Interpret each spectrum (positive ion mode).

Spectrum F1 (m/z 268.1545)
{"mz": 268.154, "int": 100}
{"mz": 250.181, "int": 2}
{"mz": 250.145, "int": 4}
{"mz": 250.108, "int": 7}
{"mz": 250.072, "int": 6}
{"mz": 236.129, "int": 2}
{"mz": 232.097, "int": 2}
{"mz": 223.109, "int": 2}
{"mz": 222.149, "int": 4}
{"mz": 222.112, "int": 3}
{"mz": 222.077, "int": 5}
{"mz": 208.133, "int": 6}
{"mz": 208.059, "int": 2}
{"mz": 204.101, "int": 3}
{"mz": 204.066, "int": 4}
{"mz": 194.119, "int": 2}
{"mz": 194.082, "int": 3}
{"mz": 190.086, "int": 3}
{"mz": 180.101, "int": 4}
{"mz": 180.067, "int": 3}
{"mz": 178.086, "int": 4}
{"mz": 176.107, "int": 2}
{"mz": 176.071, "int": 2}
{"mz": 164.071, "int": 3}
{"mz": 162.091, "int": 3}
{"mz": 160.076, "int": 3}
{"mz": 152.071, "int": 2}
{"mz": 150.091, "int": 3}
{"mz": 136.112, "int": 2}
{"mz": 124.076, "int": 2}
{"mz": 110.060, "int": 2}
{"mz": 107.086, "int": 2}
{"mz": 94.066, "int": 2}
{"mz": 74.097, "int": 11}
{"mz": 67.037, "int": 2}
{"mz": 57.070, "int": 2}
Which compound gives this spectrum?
Composition C14H22NO4+; not identified further. Confidence 0.98. It comes off at 1.4 min.
Fragment ions: m/z 57.070 C4H9+; m/z 74.097 C4H12N+ loss of C10H10O4; m/z 94.066 C6H8N+ loss of C8H14O4; m/z 107.086 C8H11+ loss of C6H11NO4; m/z 110.060 C6H8NO+ loss of C8H14O3; m/z 124.076 C7H10NO+ loss of C7H12O3; m/z 136.112 C9H14N+ loss of C5H8O4; m/z 150.091 C9H12NO+ loss of C5H10O3; m/z 152.071 C8H10NO2+ loss of C6H12O2; m/z 162.091 C10H12NO+ loss of C4H10O3; m/z 164.071 C9H10NO2+ loss of C5H12O2; m/z 176.107 C11H14NO+ loss of C3H8O3; m/z 178.086 C10H12NO2+ loss of C4H10O2; m/z 180.067 C9H10NO3+ loss of C5H12O; m/z 190.086 C11H12NO2+ loss of C3H10O2; m/z 194.082 C10H12NO3+ loss of C4H10O; m/z 194.119 C11H16NO2+ loss of C3H6O2; m/z 222.149 C13H20NO2+ loss of CH2O2; m/z 236.129 C13H18NO3+ loss of CH4O; m/z 250.145 C14H20NO3+ loss of H2O; m/z 268.154 C14H22NO4+ precursor

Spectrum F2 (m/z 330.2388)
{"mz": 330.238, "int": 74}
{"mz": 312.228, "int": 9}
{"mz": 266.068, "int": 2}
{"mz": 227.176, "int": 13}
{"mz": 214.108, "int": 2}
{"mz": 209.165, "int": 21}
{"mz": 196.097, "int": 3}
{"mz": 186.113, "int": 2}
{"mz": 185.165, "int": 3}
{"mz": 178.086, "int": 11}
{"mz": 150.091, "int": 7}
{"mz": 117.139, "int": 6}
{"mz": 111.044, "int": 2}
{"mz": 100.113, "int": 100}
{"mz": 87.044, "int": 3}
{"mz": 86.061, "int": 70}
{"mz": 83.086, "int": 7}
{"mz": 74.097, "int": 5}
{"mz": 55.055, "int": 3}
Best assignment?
Composition C16H32N3O4+; not identified further. Confidence 0.99. It comes off at 1.4 min.
Fragment ions: m/z 74.097 C4H12N+; m/z 83.086 C6H11+; m/z 86.061 C4H8NO+; m/z 100.113 C6H14N+; m/z 117.139 C6H17N2+; m/z 150.091 C9H12NO+ loss of C7H20N2O3; m/z 178.086 C10H12NO2+ loss of C6H20N2O2; m/z 209.165 C12H21N2O+ loss of C4H11NO3; m/z 227.176 C12H23N2O2+ loss of C4H9NO2; m/z 330.238 C16H32N3O4+ precursor

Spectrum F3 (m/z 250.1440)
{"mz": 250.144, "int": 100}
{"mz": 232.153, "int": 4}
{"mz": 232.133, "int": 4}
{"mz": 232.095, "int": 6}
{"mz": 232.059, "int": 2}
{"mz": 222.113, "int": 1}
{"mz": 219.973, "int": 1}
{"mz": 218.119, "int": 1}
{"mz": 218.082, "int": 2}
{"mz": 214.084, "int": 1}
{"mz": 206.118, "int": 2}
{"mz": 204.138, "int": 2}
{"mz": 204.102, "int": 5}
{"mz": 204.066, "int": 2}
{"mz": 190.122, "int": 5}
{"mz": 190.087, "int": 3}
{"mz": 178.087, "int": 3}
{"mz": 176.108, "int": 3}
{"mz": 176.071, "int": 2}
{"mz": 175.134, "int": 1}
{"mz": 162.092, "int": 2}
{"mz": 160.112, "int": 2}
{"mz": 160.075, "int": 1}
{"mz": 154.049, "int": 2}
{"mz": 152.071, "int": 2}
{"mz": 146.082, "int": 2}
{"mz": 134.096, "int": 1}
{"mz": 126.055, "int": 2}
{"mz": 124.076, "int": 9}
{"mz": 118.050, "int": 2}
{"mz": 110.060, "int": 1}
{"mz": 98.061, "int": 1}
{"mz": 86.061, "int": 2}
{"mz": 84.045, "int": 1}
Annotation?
Composition C14H20NO3+; not identified further. Confidence 0.98. It comes off at 1.4 min.
Fragment ions: m/z 84.045 C4H6NO+ loss of C10H14O2; m/z 86.061 C4H8NO+ loss of C10H12O2; m/z 98.061 C5H8NO+ loss of C9H12O2; m/z 110.060 C6H8NO+ loss of C8H12O2; m/z 118.050 C4H8NO3+ loss of C10H12; m/z 124.076 C7H10NO+ loss of C7H10O2; m/z 126.055 C6H8NO2+ loss of C8H12O; m/z 134.096 C9H12N+ loss of C5H8O3; m/z 146.082 C6H12NO3+ loss of C8H8; m/z 152.071 C8H10NO2+ loss of C6H10O; m/z 160.112 C11H14N+ loss of C3H6O3; m/z 162.092 C10H12NO+ loss of C4H8O2; m/z 176.071 C10H10NO2+ loss of C4H10O; m/z 176.108 C11H14NO+ loss of C3H6O2; m/z 178.087 C10H12NO2+ loss of C4H8O; m/z 190.087 C11H12NO2+ loss of C3H8O; m/z 190.122 C12H16NO+ loss of C2H4O2; m/z 204.102 C12H14NO2+ loss of C2H6O; m/z 204.138 C13H18NO+ loss of CH2O2; m/z 206.118 C12H16NO2+ loss of C2H4O; m/z 218.119 C13H16NO2+ loss of CH4O; m/z 222.113 C12H16NO3+ loss of C2H4; m/z 232.133 C14H18NO2+ loss of H2O; m/z 250.144 C14H20NO3+ precursor

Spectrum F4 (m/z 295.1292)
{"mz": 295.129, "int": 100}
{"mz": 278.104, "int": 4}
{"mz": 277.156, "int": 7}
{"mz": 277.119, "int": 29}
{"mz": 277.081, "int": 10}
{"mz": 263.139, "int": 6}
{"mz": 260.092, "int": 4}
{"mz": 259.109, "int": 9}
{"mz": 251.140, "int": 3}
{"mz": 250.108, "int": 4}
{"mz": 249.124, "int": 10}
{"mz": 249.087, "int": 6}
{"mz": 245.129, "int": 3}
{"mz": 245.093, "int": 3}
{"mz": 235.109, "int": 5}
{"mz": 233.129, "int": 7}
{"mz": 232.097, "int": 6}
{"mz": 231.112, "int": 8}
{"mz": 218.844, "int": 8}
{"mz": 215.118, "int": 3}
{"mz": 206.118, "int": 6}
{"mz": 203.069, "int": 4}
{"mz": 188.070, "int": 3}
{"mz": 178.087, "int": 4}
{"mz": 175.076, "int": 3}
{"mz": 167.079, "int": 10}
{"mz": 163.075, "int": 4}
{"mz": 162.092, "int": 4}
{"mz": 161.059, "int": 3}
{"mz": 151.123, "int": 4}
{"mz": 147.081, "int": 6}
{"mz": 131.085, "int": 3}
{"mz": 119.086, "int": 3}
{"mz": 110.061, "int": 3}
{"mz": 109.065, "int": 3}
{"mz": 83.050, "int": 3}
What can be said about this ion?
Composition C14H19N2O5+; not identified further. Confidence 0.98. It comes off at 1.4 min.
Fragment ions: m/z 83.050 C5H7O+; m/z 109.065 C7H9O+ loss of C7H10N2O4; m/z 110.061 C6H8NO+ loss of C8H11NO4; m/z 119.086 C9H11+ loss of C5H8N2O5; m/z 131.085 C10H11+ loss of C4H8N2O5; m/z 147.081 C10H11O+ loss of C4H8N2O4; m/z 151.123 C9H15N2+ loss of C5H4O5; m/z 161.059 C10H9O2+ loss of C4H10N2O3; m/z 162.092 C10H12NO+ loss of C4H7NO4; m/z 163.075 C10H11O2+ loss of C4H8N2O3; m/z 175.076 C11H11O2+ loss of C3H8N2O3; m/z 178.087 C10H12NO2+ loss of C4H7NO3; m/z 188.070 C11H10NO2+ loss of C3H9NO3; m/z 206.118 C12H16NO2+ loss of C2H3NO3; m/z 215.118 C13H15N2O+ loss of CH4O4; m/z 232.097 C13H14NO3+ loss of CH5NO2; m/z 233.129 C13H17N2O2+ loss of CH2O3; m/z 235.109 C12H15N2O3+ loss of C2H4O2; m/z 245.093 C13H13N2O3+ loss of CH6O2; m/z 249.124 C13H17N2O3+ loss of CH2O2; m/z 250.108 C13H16NO4+ loss of CH3NO; m/z 251.140 C13H19N2O3+ loss of CO2; m/z 259.109 C14H15N2O3+ loss of 2 H2O; m/z 260.092 C14H14NO4+ loss of H2O + NH3; m/z 277.119 C14H17N2O4+ loss of H2O; m/z 295.129 C14H19N2O5+ precursor

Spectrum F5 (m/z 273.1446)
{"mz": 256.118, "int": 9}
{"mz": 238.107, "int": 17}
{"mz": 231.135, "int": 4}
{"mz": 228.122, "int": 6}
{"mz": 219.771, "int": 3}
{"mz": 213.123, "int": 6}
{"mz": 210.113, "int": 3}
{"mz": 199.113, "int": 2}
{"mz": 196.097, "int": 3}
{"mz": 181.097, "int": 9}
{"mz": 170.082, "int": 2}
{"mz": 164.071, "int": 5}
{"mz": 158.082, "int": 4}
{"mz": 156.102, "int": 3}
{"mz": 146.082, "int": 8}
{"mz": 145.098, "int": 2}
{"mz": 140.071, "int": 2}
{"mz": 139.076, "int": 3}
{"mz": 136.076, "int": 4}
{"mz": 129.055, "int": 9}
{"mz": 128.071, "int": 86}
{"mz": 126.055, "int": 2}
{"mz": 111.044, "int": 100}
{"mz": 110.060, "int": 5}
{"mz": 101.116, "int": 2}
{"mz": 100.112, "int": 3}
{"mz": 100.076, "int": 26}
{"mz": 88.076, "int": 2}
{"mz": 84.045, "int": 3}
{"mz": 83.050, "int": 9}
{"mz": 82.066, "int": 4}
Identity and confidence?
Likely formula C12H20N2O5 ([M+H]+, ion C12H21N2O5+). Confidence 0.88. It comes off at 1.4 min.
Fragment ions: m/z 82.066 C5H8N+ loss of C7H13NO5; m/z 83.050 C5H7O+ loss of C7H14N2O4; m/z 100.076 C5H10NO+ loss of C7H11NO4; m/z 110.060 C6H8NO+ loss of C6H13NO4; m/z 111.044 C6H7O2+ loss of C6H14N2O3; m/z 128.071 C6H10NO2+ loss of C6H11NO3; m/z 129.055 C6H9O3+ loss of C6H12N2O2; m/z 146.082 C6H12NO3+ loss of C6H9NO2; m/z 164.071 C9H10NO2+ loss of C3H11NO3; m/z 181.097 C9H13N2O2+ loss of C3H8O3; m/z 231.135 C10H19N2O4+ loss of C2H2O; m/z 238.107 C12H16NO4+ loss of H2O + NH3; m/z 256.118 C12H18NO5+ loss of NH3

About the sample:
Source given for the study: environmental samples
Instrument: Q Exactive HF
Preparation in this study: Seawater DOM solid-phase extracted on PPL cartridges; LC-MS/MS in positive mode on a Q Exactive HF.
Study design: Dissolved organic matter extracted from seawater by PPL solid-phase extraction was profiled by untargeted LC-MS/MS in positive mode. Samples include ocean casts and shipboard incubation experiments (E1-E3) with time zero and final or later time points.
Extract: PPL solid-phase extraction
Method: LC-MS/MS positive mode, Q Exactive HF
Setting: incubation experiment E1
Material: seawater dissolved organic matter
Project: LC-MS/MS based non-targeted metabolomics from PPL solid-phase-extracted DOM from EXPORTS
